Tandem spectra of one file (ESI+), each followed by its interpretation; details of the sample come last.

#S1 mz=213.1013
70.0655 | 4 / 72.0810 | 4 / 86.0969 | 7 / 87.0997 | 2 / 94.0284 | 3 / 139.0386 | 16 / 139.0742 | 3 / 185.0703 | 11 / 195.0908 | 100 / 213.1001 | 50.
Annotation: C13H13N2O+; most likely C13H12N2O as [M+H]+. No structure assigned. Confidence 0.96. tR 13.2 min.
Annotated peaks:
- m/z 185.0703 C11H9N2O+
- m/z 195.0908 C13H11N2+
- m/z 213.1001 precursor
Ranked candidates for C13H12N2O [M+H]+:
- Cordysinin C, CC(O)c1nccc2c1[nH]c1ccccc12 (0.16)
- 2-(9H-beta-Carbolin-1-yl)ethanol, OCCc1nccc2c1[nH]c1ccccc12 (0.05)
- 1-(9H-pyrido[3,4-b]indol-3-yl)ethanol, CC(O)c1cc2c(cn1)[nH]c1ccccc12 (0.03)
- something else (0.76)

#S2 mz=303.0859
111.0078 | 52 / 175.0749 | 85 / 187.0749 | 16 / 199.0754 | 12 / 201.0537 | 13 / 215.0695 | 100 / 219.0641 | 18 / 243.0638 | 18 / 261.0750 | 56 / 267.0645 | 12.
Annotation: C16H15O6+; most likely C16H14O6 as [M+H]+. No structure assigned. Confidence 0.98. tR 13.2 min.
Annotated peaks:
- m/z 111.0078 C5H3O3+
- m/z 175.0749 C11H11O2+
- m/z 187.0749 C12H11O2+
- m/z 199.0754 C13H11O2+
- m/z 201.0537 C12H9O3+
- m/z 215.0695 C13H11O3+
- m/z 219.0641 C12H11O4+
- m/z 243.0638 C14H11O4+
- m/z 261.0750 C14H13O5+
- m/z 267.0645 C16H11O4+
Ranked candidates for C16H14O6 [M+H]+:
- CC1(O)CC(=O)c2c(Cc3cc(O)cc(=O)o3)cccc2O1 (0.26)
- Mutactin, Cc1cc(O)c2c(c1-c1cc(=O)cc(O)o1)CC(O)CC2=O (0.11)
- CC1(O)CC(=O)c2c(O)cccc2C1c1cc(O)cc(=O)o1 (0.11)
- something else (0.52)

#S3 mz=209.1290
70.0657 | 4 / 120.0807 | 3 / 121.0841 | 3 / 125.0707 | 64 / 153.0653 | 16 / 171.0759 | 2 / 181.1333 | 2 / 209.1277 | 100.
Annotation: The ion is C11H17N2O2+. Confidence 0.99. tR 13.2 min.
Annotated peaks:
- m/z 70.0657 C4H8N+
- m/z 120.0807 C8H10N+
- m/z 125.0707 C6H9N2O+
- m/z 153.0653 C7H9N2O2+
- m/z 209.1277 precursor

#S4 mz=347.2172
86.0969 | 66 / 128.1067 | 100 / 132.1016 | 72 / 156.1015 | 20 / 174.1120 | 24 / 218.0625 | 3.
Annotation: The ion is C16H31N2O6+. Likely class: Carboxylic acids and derivatives. Confidence 1.00. tR 13.2 min.
Annotated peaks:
- m/z 86.0969 C5H12N+
- m/z 128.1067 C7H14NO+
- m/z 132.1016 C6H14NO2+
- m/z 156.1015 C8H14NO2+
- m/z 174.1120 C8H16NO3+
Ranked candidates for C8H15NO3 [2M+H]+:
- N-acetyl-l-leucine, CC(=O)NC(CC(C)C)C(=O)O (0.30)
- N-Acetyl-allo-isoleucine, CCC(C)C(NC(C)=O)C(=O)O (0.05)
- N-acetyl-d-norleucine, CCCCC(NC(C)=O)C(=O)O (0.04)
- something else (0.61)

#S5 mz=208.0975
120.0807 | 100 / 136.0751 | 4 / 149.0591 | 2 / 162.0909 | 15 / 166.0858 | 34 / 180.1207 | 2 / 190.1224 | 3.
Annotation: Level 2: N-acetylphenylalanine | C11H13NO3 | [M+H]+ | CC(=O)NC(Cc1ccccc1)C(=O)O. (Organic acids and derivatives / Carboxylic acids and derivatives). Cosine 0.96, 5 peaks. tR 13.2 min.
Annotated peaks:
- m/z 120.0807 C8H10N+ phenylalanine immonium
- m/z 149.0591 C9H9O2+ (piece *C(Cc1ccccc1)C(=O)O)
- m/z 162.0909 C10H12NO+
- m/z 166.0858 C9H12NO2+

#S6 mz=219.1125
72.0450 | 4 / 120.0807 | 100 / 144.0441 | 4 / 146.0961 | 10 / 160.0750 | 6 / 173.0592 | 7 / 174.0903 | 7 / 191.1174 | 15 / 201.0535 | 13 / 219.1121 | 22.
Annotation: The ion is C12H15N2O2+. Likely class: Carboxylic acids and derivatives. Confidence 1.00. tR 13.2 min.
Annotated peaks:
- m/z 120.0807 C8H10N+
- m/z 144.0441 C9H6NO+
- m/z 146.0961 C10H12N+
- m/z 160.0750 C10H10NO+
- m/z 173.0592 C11H9O2+
- m/z 174.0903 C11H12NO+
- m/z 191.1174 C11H15N2O+
- m/z 219.1121 precursor
Ranked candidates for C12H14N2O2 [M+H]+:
- Cyclo(L-Phe-Ala), CC1NC(=O)C(Cc2ccccc2)NC1=O (0.46)
- something else (0.54)

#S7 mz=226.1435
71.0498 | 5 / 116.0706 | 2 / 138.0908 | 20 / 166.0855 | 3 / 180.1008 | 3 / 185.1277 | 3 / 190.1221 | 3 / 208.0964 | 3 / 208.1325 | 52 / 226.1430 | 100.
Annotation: C12H20NO3+; most likely C12H19NO3 as [M+H]+. No structure assigned. Confidence 0.97. tR 13.2 min.
Annotated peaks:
- m/z 71.0498 C4H7O+
- m/z 138.0908 C8H12NO+
- m/z 166.0855 C9H12NO2+
- m/z 180.1008 C10H14NO2+
- m/z 190.1221 C12H16NO+
- m/z 208.1325 C12H18NO2+
- m/z 226.1430 precursor

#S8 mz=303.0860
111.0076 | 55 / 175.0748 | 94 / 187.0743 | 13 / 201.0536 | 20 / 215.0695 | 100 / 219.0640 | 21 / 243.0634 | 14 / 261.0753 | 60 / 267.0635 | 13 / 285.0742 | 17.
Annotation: C16H15O6+; most likely C16H14O6 as [M+H]+. No structure assigned. Confidence 0.98. tR 13.2 min.
Annotated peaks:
- m/z 111.0076 C5H3O3+
- m/z 175.0748 C11H11O2+
- m/z 187.0743 C12H11O2+
- m/z 201.0536 C12H9O3+
- m/z 215.0695 C13H11O3+
- m/z 219.0640 C12H11O4+
- m/z 243.0634 C14H11O4+
- m/z 261.0753 C14H13O5+
- m/z 267.0635 C16H11O4+
- m/z 285.0742 C16H13O5+
Ranked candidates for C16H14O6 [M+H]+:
- CC1(O)CC(=O)c2c(Cc3cc(O)cc(=O)o3)cccc2O1 (0.26)
- Mutactin, Cc1cc(O)c2c(c1-c1cc(=O)cc(O)o1)CC(O)CC2=O (0.11)
- CC1(O)CC(=O)c2c(O)cccc2C1c1cc(O)cc(=O)o1 (0.11)
- something else (0.52)

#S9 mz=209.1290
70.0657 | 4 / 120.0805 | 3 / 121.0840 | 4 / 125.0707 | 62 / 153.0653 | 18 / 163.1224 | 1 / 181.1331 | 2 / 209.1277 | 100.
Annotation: The ion is C11H17N2O2+. Confidence 0.99. tR 13.2 min.
Annotated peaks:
- m/z 70.0657 C4H8N+
- m/z 120.0805 C8H10N+
- m/z 125.0707 C6H9N2O+
- m/z 153.0653 C7H9N2O2+
- m/z 209.1277 precursor

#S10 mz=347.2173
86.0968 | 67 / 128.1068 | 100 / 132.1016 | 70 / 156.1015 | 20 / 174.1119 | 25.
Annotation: The ion is C16H31N2O6+. Likely class: Carboxylic acids and derivatives. Confidence 1.00. tR 13.2 min.
Annotated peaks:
- m/z 86.0968 C5H12N+
- m/z 128.1068 C7H14NO+
- m/z 132.1016 C6H14NO2+
- m/z 156.1015 C8H14NO2+
- m/z 174.1119 C8H16NO3+
Ranked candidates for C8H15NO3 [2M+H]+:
- N-acetyl-l-leucine, CC(=O)NC(CC(C)C)C(=O)O (0.30)
- N-Acetyl-allo-isoleucine, CCC(C)C(NC(C)=O)C(=O)O (0.05)
- N-acetyl-d-norleucine, CCCCC(NC(C)=O)C(=O)O (0.04)
- something else (0.61)

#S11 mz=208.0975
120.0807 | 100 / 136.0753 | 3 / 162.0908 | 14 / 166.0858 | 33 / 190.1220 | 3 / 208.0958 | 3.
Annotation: [M+H]+ of N-acetylphenylalanine (C11H13NO3); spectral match. c1(CC(NC(C)=O)C(=O)O)ccccc1. Compound class: Carboxylic acids and derivatives. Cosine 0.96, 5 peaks. tR 13.2 min.
Annotated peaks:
- m/z 120.0807 C8H10N+ phenylalanine immonium
- m/z 162.0908 C10H12NO+
- m/z 166.0858 C9H12NO2+
- m/z 208.0958 precursor

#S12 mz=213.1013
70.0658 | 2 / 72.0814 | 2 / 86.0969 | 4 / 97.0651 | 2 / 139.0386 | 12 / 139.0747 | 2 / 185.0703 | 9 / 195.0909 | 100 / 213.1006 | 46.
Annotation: C13H13N2O+; most likely C13H12N2O as [M+H]+. No structure assigned. Confidence 0.97. tR 13.2 min.
Annotated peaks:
- m/z 185.0703 C11H9N2O+
- m/z 195.0909 C13H11N2+
- m/z 213.1006 precursor
Ranked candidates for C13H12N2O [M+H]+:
- Cordysinin C, CC(O)c1nccc2c1[nH]c1ccccc12 (0.17)
- 2-(9H-beta-Carbolin-1-yl)ethanol, OCCc1nccc2c1[nH]c1ccccc12 (0.05)
- 1-(9H-pyrido[3,4-b]indol-3-yl)ethanol, CC(O)c1cc2c(cn1)[nH]c1ccccc12 (0.03)
- something else (0.75)

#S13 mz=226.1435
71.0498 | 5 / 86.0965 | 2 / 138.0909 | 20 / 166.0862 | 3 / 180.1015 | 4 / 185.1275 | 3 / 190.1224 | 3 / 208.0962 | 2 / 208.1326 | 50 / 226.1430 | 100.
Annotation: C12H20NO3+; most likely C12H19NO3 as [M+H]+. No structure assigned. Confidence 0.96. tR 13.2 min.
Annotated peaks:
- m/z 71.0498 C4H7O+
- m/z 138.0909 C8H12NO+
- m/z 166.0862 C9H12NO2+
- m/z 180.1015 C10H14NO2+
- m/z 190.1224 C12H16NO+
- m/z 208.1326 C12H18NO2+
- m/z 226.1430 precursor

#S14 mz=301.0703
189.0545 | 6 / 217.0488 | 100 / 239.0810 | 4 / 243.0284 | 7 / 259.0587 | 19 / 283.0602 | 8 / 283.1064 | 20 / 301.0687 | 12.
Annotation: The ion is C16H13O6+. Confidence 1.00. tR 13.2 min.
Annotated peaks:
- m/z 189.0545 C11H9O3+
- m/z 217.0488 C12H9O4+
- m/z 243.0284 C13H7O5+
- m/z 259.0587 C14H11O5+
- m/z 283.0602 C16H11O5+
- m/z 301.0687 precursor

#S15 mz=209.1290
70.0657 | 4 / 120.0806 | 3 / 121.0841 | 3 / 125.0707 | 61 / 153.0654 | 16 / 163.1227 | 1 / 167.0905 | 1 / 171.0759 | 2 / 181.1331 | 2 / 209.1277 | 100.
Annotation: The ion is C11H17N2O2+. Confidence 0.99. tR 13.2 min.
Annotated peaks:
- m/z 70.0657 C4H8N+
- m/z 120.0806 C8H10N+
- m/z 125.0707 C6H9N2O+
- m/z 153.0654 C7H9N2O2+
- m/z 209.1277 precursor

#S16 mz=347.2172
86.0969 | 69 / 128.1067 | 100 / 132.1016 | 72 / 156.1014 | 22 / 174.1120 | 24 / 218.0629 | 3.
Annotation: The ion is C16H31N2O6+. Likely class: Carboxylic acids and derivatives. Confidence 1.00. tR 13.2 min.
Annotated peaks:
- m/z 86.0969 C5H12N+
- m/z 128.1067 C7H14NO+
- m/z 132.1016 C6H14NO2+
- m/z 156.1014 C8H14NO2+
- m/z 174.1120 C8H16NO3+
Ranked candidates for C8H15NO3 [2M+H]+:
- N-acetyl-l-leucine, CC(=O)NC(CC(C)C)C(=O)O (0.30)
- N-Acetyl-allo-isoleucine, CCC(C)C(NC(C)=O)C(=O)O (0.05)
- N-acetyl-d-norleucine, CCCCC(NC(C)=O)C(=O)O (0.04)
- something else (0.61)

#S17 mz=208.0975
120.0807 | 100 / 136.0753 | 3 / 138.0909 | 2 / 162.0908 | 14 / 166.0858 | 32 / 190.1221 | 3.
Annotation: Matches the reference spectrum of N-acetylphenylalanine. Formula C11H13NO3, ion [M+H]+, structure CC(=O)NC(Cc1ccccc1)C(=O)O. Class: Organic acids and derivatives > Carboxylic acids and derivatives. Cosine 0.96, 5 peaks. tR 13.2 min.
Annotated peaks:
- m/z 120.0807 C8H10N+ phenylalanine immonium
- m/z 162.0908 C10H12NO+
- m/z 166.0858 C9H12NO2+

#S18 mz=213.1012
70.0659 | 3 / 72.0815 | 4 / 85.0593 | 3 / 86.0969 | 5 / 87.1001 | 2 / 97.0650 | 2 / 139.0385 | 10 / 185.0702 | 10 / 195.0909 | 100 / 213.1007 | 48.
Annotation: C13H13N2O+; most likely C13H12N2O as [M+H]+. No structure assigned. Confidence 0.97. tR 13.2 min.
Annotated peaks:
- m/z 185.0702 C11H9N2O+
- m/z 195.0909 C13H11N2+
- m/z 213.1007 precursor
Ranked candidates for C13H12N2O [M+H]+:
- Cordysinin C, CC(O)c1nccc2c1[nH]c1ccccc12 (0.16)
- 2-(9H-beta-Carbolin-1-yl)ethanol, OCCc1nccc2c1[nH]c1ccccc12 (0.05)
- 1-(9H-pyrido[3,4-b]indol-3-yl)ethanol, CC(O)c1cc2c(cn1)[nH]c1ccccc12 (0.03)
- something else (0.76)

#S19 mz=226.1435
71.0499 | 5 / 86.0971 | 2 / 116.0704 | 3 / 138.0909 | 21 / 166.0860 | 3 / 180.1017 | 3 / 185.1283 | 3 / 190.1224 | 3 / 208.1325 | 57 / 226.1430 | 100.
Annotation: C12H20NO3+; most likely C12H19NO3 as [M+H]+. No structure assigned. Confidence 0.97. tR 13.2 min.
Annotated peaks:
- m/z 71.0499 C4H7O+
- m/z 116.0704 C5H10NO2+
- m/z 138.0909 C8H12NO+
- m/z 166.0860 C9H12NO2+
- m/z 180.1017 C10H14NO2+
- m/z 190.1224 C12H16NO+
- m/z 208.1325 C12H18NO2+
- m/z 226.1430 precursor

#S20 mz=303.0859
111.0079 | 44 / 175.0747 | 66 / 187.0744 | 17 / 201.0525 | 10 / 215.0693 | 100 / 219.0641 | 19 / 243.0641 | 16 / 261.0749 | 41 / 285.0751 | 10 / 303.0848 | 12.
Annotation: C16H15O6+; most likely C16H14O6 as [M+H]+. No structure assigned. Confidence 0.98. tR 13.2 min.
Annotated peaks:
- m/z 111.0079 C5H3O3+
- m/z 175.0747 C11H11O2+
- m/z 187.0744 C12H11O2+
- m/z 215.0693 C13H11O3+
- m/z 219.0641 C12H11O4+
- m/z 243.0641 C14H11O4+
- m/z 261.0749 C14H13O5+
- m/z 285.0751 C16H13O5+
- m/z 303.0848 precursor
Ranked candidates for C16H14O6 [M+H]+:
- CC1(O)CC(=O)c2c(Cc3cc(O)cc(=O)o3)cccc2O1 (0.26)
- Mutactin, Cc1cc(O)c2c(c1-c1cc(=O)cc(O)o1)CC(O)CC2=O (0.11)
- CC1(O)CC(=O)c2c(O)cccc2C1c1cc(O)cc(=O)o1 (0.11)
- something else (0.52)

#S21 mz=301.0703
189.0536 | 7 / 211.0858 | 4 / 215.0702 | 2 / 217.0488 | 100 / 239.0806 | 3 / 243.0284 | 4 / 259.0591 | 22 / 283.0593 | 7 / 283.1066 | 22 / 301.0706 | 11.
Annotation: The ion is C16H13O6+. Confidence 1.00. tR 13.2 min.
Annotated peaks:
- m/z 189.0536 C11H9O3+
- m/z 217.0488 C12H9O4+
- m/z 243.0284 C13H7O5+
- m/z 259.0591 C14H11O5+
- m/z 283.0593 C16H11O5+
- m/z 301.0706 precursor

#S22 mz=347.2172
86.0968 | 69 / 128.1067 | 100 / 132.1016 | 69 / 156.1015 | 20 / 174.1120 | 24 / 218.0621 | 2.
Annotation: The ion is C16H31N2O6+. Likely class: Carboxylic acids and derivatives. Confidence 1.00. tR 13.2 min.
Annotated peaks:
- m/z 86.0968 C5H12N+
- m/z 128.1067 C7H14NO+
- m/z 132.1016 C6H14NO2+
- m/z 156.1015 C8H14NO2+
- m/z 174.1120 C8H16NO3+
Ranked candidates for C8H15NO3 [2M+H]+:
- N-acetyl-l-leucine, CC(=O)NC(CC(C)C)C(=O)O (0.30)
- N-Acetyl-allo-isoleucine, CCC(C)C(NC(C)=O)C(=O)O (0.05)
- N-acetyl-d-norleucine, CCCCC(NC(C)=O)C(=O)O (0.04)
- something else (0.61)

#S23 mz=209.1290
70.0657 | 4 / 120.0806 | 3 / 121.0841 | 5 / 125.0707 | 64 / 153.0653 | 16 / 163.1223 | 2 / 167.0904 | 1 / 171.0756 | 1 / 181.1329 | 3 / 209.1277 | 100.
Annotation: The ion is C11H17N2O2+. Confidence 0.99. tR 13.2 min.
Annotated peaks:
- m/z 70.0657 C4H8N+
- m/z 120.0806 C8H10N+
- m/z 125.0707 C6H9N2O+
- m/z 153.0653 C7H9N2O2+
- m/z 209.1277 precursor

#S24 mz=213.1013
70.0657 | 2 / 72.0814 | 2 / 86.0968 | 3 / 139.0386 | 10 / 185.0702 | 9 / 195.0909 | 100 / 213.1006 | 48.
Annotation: C13H13N2O+; most likely C13H12N2O as [M+H]+. No structure assigned. Confidence 0.73. tR 13.3 min.
Annotated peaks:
- m/z 185.0702 C11H9N2O+
- m/z 195.0909 C13H11N2+
- m/z 213.1006 precursor

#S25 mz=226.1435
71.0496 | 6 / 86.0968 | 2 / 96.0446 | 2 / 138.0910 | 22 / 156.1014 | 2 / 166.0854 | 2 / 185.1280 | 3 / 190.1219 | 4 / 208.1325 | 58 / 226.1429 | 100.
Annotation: C12H20NO3+; most likely C12H19NO3 as [M+H]+. No structure assigned. Confidence 0.97. tR 13.3 min.
Annotated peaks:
- m/z 71.0496 C4H7O+
- m/z 86.0968 C5H12N+
- m/z 138.0910 C8H12NO+
- m/z 166.0854 C9H12NO2+
- m/z 190.1219 C12H16NO+
- m/z 208.1325 C12H18NO2+
- m/z 226.1429 precursor

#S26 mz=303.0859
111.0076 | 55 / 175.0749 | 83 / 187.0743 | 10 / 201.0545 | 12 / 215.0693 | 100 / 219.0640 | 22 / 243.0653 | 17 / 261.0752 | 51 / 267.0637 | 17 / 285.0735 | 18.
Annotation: C16H15O6+; most likely C16H14O6 as [M+H]+. No structure assigned. Confidence 0.97. tR 13.3 min.
Annotated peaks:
- m/z 111.0076 C5H3O3+
- m/z 175.0749 C11H11O2+
- m/z 187.0743 C12H11O2+
- m/z 201.0545 C12H9O3+
- m/z 215.0693 C13H11O3+
- m/z 219.0640 C12H11O4+
- m/z 243.0653 C14H11O4+
- m/z 261.0752 C14H13O5+
- m/z 267.0637 C16H11O4+
- m/z 285.0735 C16H13O5+
Ranked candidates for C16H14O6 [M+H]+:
- CC1(O)CC(=O)c2c(Cc3cc(O)cc(=O)o3)cccc2O1 (0.26)
- Mutactin, Cc1cc(O)c2c(c1-c1cc(=O)cc(O)o1)CC(O)CC2=O (0.11)
- CC1(O)CC(=O)c2c(O)cccc2C1c1cc(O)cc(=O)o1 (0.11)
- something else (0.52)

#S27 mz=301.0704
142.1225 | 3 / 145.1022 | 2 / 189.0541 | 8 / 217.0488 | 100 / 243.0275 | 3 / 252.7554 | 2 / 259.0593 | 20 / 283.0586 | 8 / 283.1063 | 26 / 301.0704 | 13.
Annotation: The ion is C16H13O6+. Confidence 1.00. tR 13.3 min.
Annotated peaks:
- m/z 189.0541 C11H9O3+
- m/z 217.0488 C12H9O4+
- m/z 259.0593 C14H11O5+
- m/z 283.0586 C16H11O5+
- m/z 301.0704 precursor

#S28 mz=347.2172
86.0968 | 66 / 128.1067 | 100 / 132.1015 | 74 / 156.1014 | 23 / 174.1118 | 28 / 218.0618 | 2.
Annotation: The ion is C16H31N2O6+. Likely class: Carboxylic acids and derivatives. Confidence 1.00. tR 13.3 min.
Annotated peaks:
- m/z 86.0968 C5H12N+
- m/z 128.1067 C7H14NO+
- m/z 132.1015 C6H14NO2+
- m/z 156.1014 C8H14NO2+
- m/z 174.1118 C8H16NO3+
Ranked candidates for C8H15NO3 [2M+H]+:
- N-acetyl-l-leucine, CC(=O)NC(CC(C)C)C(=O)O (0.30)
- N-Acetyl-allo-isoleucine, CCC(C)C(NC(C)=O)C(=O)O (0.05)
- N-acetyl-d-norleucine, CCCCC(NC(C)=O)C(=O)O (0.04)
- something else (0.61)

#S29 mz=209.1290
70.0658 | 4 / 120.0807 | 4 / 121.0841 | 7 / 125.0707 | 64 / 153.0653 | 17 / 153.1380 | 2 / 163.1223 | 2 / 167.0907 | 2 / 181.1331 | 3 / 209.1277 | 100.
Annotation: The ion is C11H17N2O2+. Confidence 0.99. tR 13.3 min.
Annotated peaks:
- m/z 70.0658 C4H8N+
- m/z 120.0807 C8H10N+
- m/z 125.0707 C6H9N2O+
- m/z 153.0653 C7H9N2O2+
- m/z 181.1331 C10H17N2O+
- m/z 209.1277 precursor

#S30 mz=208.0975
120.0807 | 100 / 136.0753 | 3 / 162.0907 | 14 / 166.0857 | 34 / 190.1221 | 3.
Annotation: C11H13NO3, seen as [M+H]+. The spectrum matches N-acetylphenylalanine, CC(=O)NC(Cc1ccccc1)C(=O)O (MSI level 2). (Organic acids and derivatives > Carboxylic acids and derivatives). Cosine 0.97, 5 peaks. tR 13.3 min.
Annotated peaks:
- m/z 120.0807 C8H10N+ phenylalanine immonium
- m/z 162.0907 C10H12NO+
- m/z 166.0857 C9H12NO2+

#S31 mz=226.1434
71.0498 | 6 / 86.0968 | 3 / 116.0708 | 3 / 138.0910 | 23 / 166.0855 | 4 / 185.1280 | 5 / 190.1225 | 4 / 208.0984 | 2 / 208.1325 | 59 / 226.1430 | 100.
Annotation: C12H20NO3+; most likely C12H19NO3 as [M+H]+. No structure assigned. Confidence 0.97. tR 13.3 min.
Annotated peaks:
- m/z 71.0498 C4H7O+
- m/z 86.0968 C5H12N+
- m/z 116.0708 C5H10NO2+
- m/z 138.0910 C8H12NO+
- m/z 166.0855 C9H12NO2+
- m/z 190.1225 C12H16NO+
- m/z 208.1325 C12H18NO2+
- m/z 226.1430 precursor

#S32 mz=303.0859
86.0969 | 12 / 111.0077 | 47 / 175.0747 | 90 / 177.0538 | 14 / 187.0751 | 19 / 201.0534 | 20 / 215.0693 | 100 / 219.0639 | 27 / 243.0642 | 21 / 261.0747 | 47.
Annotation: Best formula C16H14O6 as [M+H]+; not identified further. tR 13.3 min.
Annotated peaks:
- m/z 111.0077 C5H3O3+
- m/z 175.0747 C11H11O2+
- m/z 177.0538 C10H9O3+
- m/z 187.0751 C12H11O2+
- m/z 201.0534 C12H9O3+
- m/z 215.0693 C13H11O3+
- m/z 219.0639 C12H11O4+
- m/z 243.0642 C14H11O4+
- m/z 261.0747 C14H13O5+

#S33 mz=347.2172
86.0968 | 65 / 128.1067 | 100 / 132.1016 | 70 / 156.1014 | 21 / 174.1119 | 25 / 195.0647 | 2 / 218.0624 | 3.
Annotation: The ion is C16H31N2O6+. Likely class: Carboxylic acids and derivatives. Confidence 1.00. tR 13.3 min.
Annotated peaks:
- m/z 86.0968 C5H12N+
- m/z 128.1067 C7H14NO+
- m/z 132.1016 C6H14NO2+
- m/z 156.1014 C8H14NO2+
- m/z 174.1119 C8H16NO3+
Ranked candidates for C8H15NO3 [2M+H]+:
- N-acetyl-l-leucine, CC(=O)NC(CC(C)C)C(=O)O (0.30)
- N-Acetyl-allo-isoleucine, CCC(C)C(NC(C)=O)C(=O)O (0.05)
- N-acetyl-d-norleucine, CCCCC(NC(C)=O)C(=O)O (0.04)
- something else (0.61)

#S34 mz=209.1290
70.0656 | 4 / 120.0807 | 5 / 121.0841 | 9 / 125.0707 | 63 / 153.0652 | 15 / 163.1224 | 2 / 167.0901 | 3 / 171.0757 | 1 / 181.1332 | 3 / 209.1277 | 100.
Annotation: The ion is C11H17N2O2+. Confidence 0.99. tR 13.3 min.
Annotated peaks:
- m/z 70.0656 C4H8N+
- m/z 120.0807 C8H10N+
- m/z 125.0707 C6H9N2O+
- m/z 153.0652 C7H9N2O2+
- m/z 181.1332 C10H17N2O+
- m/z 209.1277 precursor

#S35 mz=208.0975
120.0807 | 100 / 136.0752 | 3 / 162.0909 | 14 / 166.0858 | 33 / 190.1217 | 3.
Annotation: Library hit: N-acetylphenylalanine; C11H13NO3; [M+H]+; c1ccc(CC(NC(C)=O)C(=O)O)cc1. Belongs to Organic acids and derivatives > Carboxylic acids and derivatives. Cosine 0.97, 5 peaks. tR 13.3 min.
Annotated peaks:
- m/z 120.0807 C8H10N+ phenylalanine immonium
- m/z 162.0909 C10H12NO+
- m/z 166.0858 C9H12NO2+

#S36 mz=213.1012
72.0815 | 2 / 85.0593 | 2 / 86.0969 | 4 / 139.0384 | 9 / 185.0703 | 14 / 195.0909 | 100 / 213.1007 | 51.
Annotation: C13H13N2O+; most likely C13H12N2O as [M+H]+. No structure assigned. Confidence 0.98. tR 13.3 min.
Annotated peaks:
- m/z 185.0703 C11H9N2O+
- m/z 195.0909 C13H11N2+
- m/z 213.1007 precursor
Ranked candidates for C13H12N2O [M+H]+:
- Cordysinin C, CC(O)c1nccc2c1[nH]c1ccccc12 (0.17)
- 2-(9H-beta-Carbolin-1-yl)ethanol, OCCc1nccc2c1[nH]c1ccccc12 (0.05)
- 1-(9H-pyrido[3,4-b]indol-3-yl)ethanol, CC(O)c1cc2c(cn1)[nH]c1ccccc12 (0.03)
- something else (0.75)

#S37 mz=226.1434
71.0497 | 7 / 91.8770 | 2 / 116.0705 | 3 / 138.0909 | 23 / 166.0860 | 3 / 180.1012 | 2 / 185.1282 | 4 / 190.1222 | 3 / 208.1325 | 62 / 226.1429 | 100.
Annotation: C12H20NO3+; most likely C12H19NO3 as [M+H]+. No structure assigned. Confidence 0.97. tR 13.3 min.
Annotated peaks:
- m/z 71.0497 C4H7O+
- m/z 116.0705 C5H10NO2+
- m/z 138.0909 C8H12NO+
- m/z 166.0860 C9H12NO2+
- m/z 190.1222 C12H16NO+
- m/z 208.1325 C12H18NO2+
- m/z 226.1429 precursor

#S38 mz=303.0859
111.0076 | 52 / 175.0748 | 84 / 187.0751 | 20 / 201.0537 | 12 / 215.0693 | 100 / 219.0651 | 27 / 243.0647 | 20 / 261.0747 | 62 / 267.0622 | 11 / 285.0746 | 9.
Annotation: C16H15O6+; most likely C16H14O6 as [M+H]+. No structure assigned. Confidence 0.98. tR 13.3 min.
Annotated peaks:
- m/z 111.0076 C5H3O3+
- m/z 175.0748 C11H11O2+
- m/z 187.0751 C12H11O2+
- m/z 201.0537 C12H9O3+
- m/z 215.0693 C13H11O3+
- m/z 219.0651 C12H11O4+
- m/z 243.0647 C14H11O4+
- m/z 261.0747 C14H13O5+
- m/z 285.0746 C16H13O5+
Ranked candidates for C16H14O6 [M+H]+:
- CC1(O)CC(=O)c2c(Cc3cc(O)cc(=O)o3)cccc2O1 (0.26)
- Mutactin, Cc1cc(O)c2c(c1-c1cc(=O)cc(O)o1)CC(O)CC2=O (0.11)
- CC1(O)CC(=O)c2c(O)cccc2C1c1cc(O)cc(=O)o1 (0.11)
- something else (0.52)

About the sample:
Source: Streptomyces coelicolor
Instrument: Diones UltiMate 3000
Preparation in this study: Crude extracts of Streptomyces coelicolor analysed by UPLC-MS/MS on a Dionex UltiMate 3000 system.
Title: Streptomyces data August 2019
Tags: Streptomyces
